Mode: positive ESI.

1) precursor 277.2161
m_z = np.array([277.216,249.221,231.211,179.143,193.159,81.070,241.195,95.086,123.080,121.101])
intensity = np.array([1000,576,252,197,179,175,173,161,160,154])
assignment = ["C18H29O2+ (precursor)","C17H29O+ (CO lost)","C17H27+ (CH2O2 lost)","C12H19O+ (C6H10O lost)","C13H21O+ (C5H8O lost)","C6H9+","C18H25+ (2 H2O lost)","C7H11+","C8H11O+","C9H13+"]
-> Ion formula C18H29O2+; adduct and structure open. Eluted at 646 s.

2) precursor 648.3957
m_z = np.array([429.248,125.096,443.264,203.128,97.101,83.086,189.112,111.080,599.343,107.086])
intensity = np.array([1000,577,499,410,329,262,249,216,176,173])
assignment = ["C22H37O8+","C8H13O+","C23H39O8+","C10H19O4+","C7H13+","C6H11+","C9H17O4+","C7H11O+","C31H51O11+ (CH7NO lost)","C8H11+"]
-> C32H58NO12+; most likely C32H54O12 as [M+NH4]+. No structure assigned. Eluted at 647 s.

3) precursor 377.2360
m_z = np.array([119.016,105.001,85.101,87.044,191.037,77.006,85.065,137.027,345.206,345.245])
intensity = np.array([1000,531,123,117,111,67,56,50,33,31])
assignment = ["C4H7O2S+","C3H5O2S+","C6H13+","C4H7O2+","C7H11O4S+","C2H5OS+","C5H9O+","C4H9O3S+","",""]
-> C19H37O5S+; most likely C19H36O5S as [M+H]+. No structure assigned. Likely class: Carboxylic acids and derivatives. Eluted at 648 s.

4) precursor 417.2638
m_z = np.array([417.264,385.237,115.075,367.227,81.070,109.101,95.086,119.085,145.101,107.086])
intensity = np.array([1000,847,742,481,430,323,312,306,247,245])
assignment = ["C25H37O5+ (precursor)","C24H33O4+ (CH4O lost)","C6H11O2+","C24H31O3+ (CH6O2 lost)","C6H9+","C8H13+","C7H11+","C9H11+","C11H13+","C8H11+"]
-> Ion formula C25H37O5+; adduct and structure open. Likely class: Steroids and steroid derivatives. Eluted at 650 s.

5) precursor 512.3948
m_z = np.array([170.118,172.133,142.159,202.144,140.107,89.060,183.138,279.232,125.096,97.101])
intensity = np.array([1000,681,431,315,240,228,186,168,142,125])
assignment = ["C9H16NO2+","C9H18NO2+","C9H20N+","C10H20NO3+","C8H14NO+","","C11H19O2+","C18H31O2+","C8H13O+","C7H13+"]
-> Ion formula C29H54NO6+; adduct and structure open. Eluted at 650 s.

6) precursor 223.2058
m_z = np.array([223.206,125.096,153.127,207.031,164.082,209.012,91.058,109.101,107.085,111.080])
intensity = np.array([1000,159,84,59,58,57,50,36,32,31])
assignment = ["C15H27O+ (precursor)","C8H13O+ (C7H14 lost)","C10H17O+ (C5H10 lost)","","","","","C8H13+","C8H11+","C7H11O+"]
-> C15H27O+; most likely C15H26O as [M+H]+. No structure assigned. Eluted at 653 s.

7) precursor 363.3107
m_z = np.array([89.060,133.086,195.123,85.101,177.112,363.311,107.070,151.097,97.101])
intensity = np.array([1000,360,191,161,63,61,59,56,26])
assignment = ["","","C8H19O5+","C6H13+","","C20H43O5+ (precursor)","C4H11O3+","C6H15O4+",""]
-> Ion formula C20H43O5+; adduct and structure open. Likely class: Organooxygen compounds. Eluted at 654 s.

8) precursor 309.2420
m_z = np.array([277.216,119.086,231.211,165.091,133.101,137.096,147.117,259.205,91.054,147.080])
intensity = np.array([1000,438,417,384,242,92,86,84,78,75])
assignment = ["C18H29O2+ (CH4O lost)","C9H11+","C17H27+ (C2H6O3 lost)","C10H13O2+","C10H13+","C9H13O+","C11H15+","C18H27O+ (CH6O2 lost)","C7H7+","C10H11O+"]
-> Ion formula C19H33O3+; adduct and structure open. Eluted at 654 s.

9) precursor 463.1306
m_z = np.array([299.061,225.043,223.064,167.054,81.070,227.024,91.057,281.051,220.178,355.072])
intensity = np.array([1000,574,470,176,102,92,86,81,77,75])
assignment = ["","","","C6H12FO2S+","C6H9+","","C4H11S+","","",""]
-> Ion formula C23H22F3N2O3S+; adduct and structure open. Eluted at 655 s.

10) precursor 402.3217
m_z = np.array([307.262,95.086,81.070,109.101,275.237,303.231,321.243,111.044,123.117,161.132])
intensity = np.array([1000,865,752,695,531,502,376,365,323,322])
assignment = ["C20H35O2+ (C2H9NO3 lost)","C7H11+","C6H9+","C8H13+","C19H31O+","C20H31O2+ (C2H13NO3 lost)","C20H33O3+ (C2H11NO2 lost)","C6H7O2+","C9H15+","C12H17+"]
-> C22H44NO5+; most likely C22H40O5 as [M+NH4]+. No structure assigned. Eluted at 658 s.

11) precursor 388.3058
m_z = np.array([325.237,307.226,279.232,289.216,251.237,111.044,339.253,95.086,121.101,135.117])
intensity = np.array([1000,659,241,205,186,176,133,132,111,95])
assignment = ["C19H33O4+ (C2H9NO lost)","C19H31O3+ (C2H11NO2 lost)","C18H31O2+","C19H29O2+ (C2H13NO3 lost)","C17H31O+","C6H7O2+","C20H35O4+ (CH7NO lost)","C7H11+","C9H13+","C10H15+"]
-> C21H42NO5+; most likely C21H38O5 as [M+NH4]+. No structure assigned. Eluted at 660 s.

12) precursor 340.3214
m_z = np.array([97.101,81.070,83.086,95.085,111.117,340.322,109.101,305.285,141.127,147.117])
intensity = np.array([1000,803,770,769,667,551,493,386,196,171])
assignment = ["C7H13+","C6H9+","C6H11+","C7H11+","C8H15+","C21H42NO2+ (precursor)","C8H13+","C21H37O+ (H2O + NH3 lost)","C9H17O+","C11H15+"]
-> Ion formula C21H42NO2+; adduct and structure open. Eluted at 661 s.

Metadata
Source given for the study: environmental samples
Instrument: Q Exactive
Material: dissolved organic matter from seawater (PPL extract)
Extract: solid phase extraction (PPL), methanol
Method: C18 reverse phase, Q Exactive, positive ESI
Data set: Lab ETNP 2017 and 2018
Repository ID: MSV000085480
